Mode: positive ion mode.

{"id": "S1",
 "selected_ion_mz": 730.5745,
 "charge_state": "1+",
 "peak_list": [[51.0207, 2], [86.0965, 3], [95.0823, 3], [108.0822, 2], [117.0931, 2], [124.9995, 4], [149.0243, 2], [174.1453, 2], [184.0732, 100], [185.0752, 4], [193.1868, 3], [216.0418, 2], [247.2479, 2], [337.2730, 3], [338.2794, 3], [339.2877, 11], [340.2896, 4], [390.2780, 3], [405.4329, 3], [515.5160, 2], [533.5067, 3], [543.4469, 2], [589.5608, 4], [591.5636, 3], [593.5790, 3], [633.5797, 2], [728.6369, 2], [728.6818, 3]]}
Ion formula C41H81NO7P+; adduct and structure open. Estimated probability 0.91. Eluted at 11.3 min.
Peak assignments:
- 124.9995 = C2H6O4P+
- 339.2877 = C21H39O3+

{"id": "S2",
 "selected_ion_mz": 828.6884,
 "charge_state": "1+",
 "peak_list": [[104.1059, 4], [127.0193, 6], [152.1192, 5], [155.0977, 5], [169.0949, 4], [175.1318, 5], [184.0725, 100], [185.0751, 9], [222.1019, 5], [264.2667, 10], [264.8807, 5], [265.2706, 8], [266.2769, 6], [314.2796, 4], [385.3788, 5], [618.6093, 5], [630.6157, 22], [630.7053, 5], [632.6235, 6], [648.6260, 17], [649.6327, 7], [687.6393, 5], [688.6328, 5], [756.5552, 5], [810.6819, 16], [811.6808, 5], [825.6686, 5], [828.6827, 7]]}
Lipid: PC O-40:2 (C48H94NO7P, [M+H]+). Eluted at 11.1 min.
Peak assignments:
- 104.1059 = C5H14NO+
- 175.1318 = C9H19O3+
- 264.2667 = C18H34N+
- 630.6157 = C42H80NO2+
- 648.6260 = C42H82NO3+
- 687.6393 = C42H88O4P+
- 688.6328 = C41H87NO4P+
- 828.6827 = precursor

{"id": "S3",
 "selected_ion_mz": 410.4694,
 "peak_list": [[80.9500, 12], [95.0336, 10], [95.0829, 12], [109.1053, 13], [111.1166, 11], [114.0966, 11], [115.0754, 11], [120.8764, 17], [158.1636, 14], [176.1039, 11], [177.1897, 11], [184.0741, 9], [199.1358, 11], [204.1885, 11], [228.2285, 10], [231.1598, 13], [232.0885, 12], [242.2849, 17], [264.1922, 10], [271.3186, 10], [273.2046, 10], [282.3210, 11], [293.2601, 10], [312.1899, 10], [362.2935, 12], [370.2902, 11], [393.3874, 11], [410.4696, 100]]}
Unknown. Eluted at 11.0 min.

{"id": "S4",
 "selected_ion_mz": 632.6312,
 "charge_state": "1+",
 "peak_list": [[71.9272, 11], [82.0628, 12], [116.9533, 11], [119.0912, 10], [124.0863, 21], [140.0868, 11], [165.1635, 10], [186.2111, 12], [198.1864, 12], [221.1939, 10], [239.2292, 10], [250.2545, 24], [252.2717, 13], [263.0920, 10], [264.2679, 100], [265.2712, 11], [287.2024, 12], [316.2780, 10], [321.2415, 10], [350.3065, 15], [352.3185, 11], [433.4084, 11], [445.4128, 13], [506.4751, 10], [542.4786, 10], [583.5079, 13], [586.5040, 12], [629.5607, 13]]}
[M+H-H2O]+ of Cer 18:1;O2/24:0, C42H83NO3 (rule-based lipid annotation). Eluted at 12.2 min.
Peak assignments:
- 165.1635 = C12H21+
- 264.2679 = C18H34N+
- 350.3065 = C22H40NO2+
- 352.3185 = C22H42NO2+

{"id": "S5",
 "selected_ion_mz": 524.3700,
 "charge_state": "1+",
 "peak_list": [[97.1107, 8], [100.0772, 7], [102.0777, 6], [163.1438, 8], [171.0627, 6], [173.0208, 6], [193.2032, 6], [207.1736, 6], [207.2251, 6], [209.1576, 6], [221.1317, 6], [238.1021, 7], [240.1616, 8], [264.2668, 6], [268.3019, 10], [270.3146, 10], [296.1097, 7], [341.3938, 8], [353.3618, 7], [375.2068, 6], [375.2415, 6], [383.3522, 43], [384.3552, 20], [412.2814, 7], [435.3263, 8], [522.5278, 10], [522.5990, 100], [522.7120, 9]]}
lysophosphatidylethanolamine; LPE 21:0; C26H54NO7P; [M+H]+. Eluted at 8.4 min.
Peak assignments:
- 173.0208 = C3H10O6P+
- 207.1736 = C14H23O+
- 221.1317 = C17H17+
- 264.2668 = C18H34N+
- 270.3146 = C18H40N+
- 383.3522 = C24H47O3+
- 412.2814 = C19H43NO6P+

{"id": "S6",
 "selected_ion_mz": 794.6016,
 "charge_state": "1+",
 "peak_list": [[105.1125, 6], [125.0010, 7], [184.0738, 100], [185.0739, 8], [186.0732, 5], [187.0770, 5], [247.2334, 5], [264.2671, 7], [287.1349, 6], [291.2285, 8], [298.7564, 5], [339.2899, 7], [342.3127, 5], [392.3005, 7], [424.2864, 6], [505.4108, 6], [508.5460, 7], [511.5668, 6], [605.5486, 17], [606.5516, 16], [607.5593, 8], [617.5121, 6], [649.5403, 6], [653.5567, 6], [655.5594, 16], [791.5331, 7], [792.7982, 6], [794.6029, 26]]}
Level 3: PC O-38:5 | C46H84NO7P | [M+H]+. Only the total of carbons and double bonds is known. Eluted at 8.9 min.
Peak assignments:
- 264.2671 = C18H34N+
- 339.2899 = C21H39O3+
- 424.2864 = C27H38NO3+
- 508.5460 = C34H70NO+
- 605.5486 = C39H73O4+
- 794.6029 = precursor

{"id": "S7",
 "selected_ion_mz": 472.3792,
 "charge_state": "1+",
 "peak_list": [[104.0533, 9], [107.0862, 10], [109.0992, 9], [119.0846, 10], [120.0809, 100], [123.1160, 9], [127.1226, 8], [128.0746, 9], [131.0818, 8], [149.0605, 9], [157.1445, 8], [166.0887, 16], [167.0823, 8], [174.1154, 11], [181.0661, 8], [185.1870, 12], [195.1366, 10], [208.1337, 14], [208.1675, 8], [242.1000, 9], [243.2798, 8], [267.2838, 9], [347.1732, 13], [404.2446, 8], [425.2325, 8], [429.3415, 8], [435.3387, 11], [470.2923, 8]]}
Ion formula C30H50NO3+; adduct and structure open. Estimated probability 0.93. Eluted at 10.1 min.
Peak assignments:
- 107.0862 = C8H11+
- 119.0846 = C9H11+
- 120.0809 = C8H10N+
- 123.1160 = C9H15+
- 149.0605 = C9H9O2+
- 195.1366 = C12H19O2+
- 208.1337 = C12H18NO2+

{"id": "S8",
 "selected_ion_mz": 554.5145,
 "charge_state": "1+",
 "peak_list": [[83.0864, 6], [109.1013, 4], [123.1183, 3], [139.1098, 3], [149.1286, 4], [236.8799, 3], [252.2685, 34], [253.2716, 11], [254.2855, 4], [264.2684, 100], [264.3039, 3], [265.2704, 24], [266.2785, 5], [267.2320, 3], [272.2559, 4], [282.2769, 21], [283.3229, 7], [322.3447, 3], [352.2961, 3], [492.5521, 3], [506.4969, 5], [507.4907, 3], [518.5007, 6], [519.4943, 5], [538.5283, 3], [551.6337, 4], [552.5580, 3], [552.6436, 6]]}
C34H68NO4+; most likely C34H67NO4 as [M+H]+. No structure assigned. Estimated probability 0.95. Eluted at 12.1 min.
Peak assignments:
- 83.0864 = C6H11+
- 109.1013 = C8H13+
- 252.2685 = C17H34N+
- 254.2855 = C17H36N+
- 264.2684 = C18H34N+
- 282.2769 = C18H36NO+

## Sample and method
Organism listed for the study: Pseudomonas aeruginosa group
Acquired on: maXis
Study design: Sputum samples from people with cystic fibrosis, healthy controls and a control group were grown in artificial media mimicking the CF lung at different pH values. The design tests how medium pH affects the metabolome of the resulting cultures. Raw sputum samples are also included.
This injection: material: sputum culture in artificial CF medium; health: cystic fibrosis; setting: pH 5
Study: WinCF pH Experiments
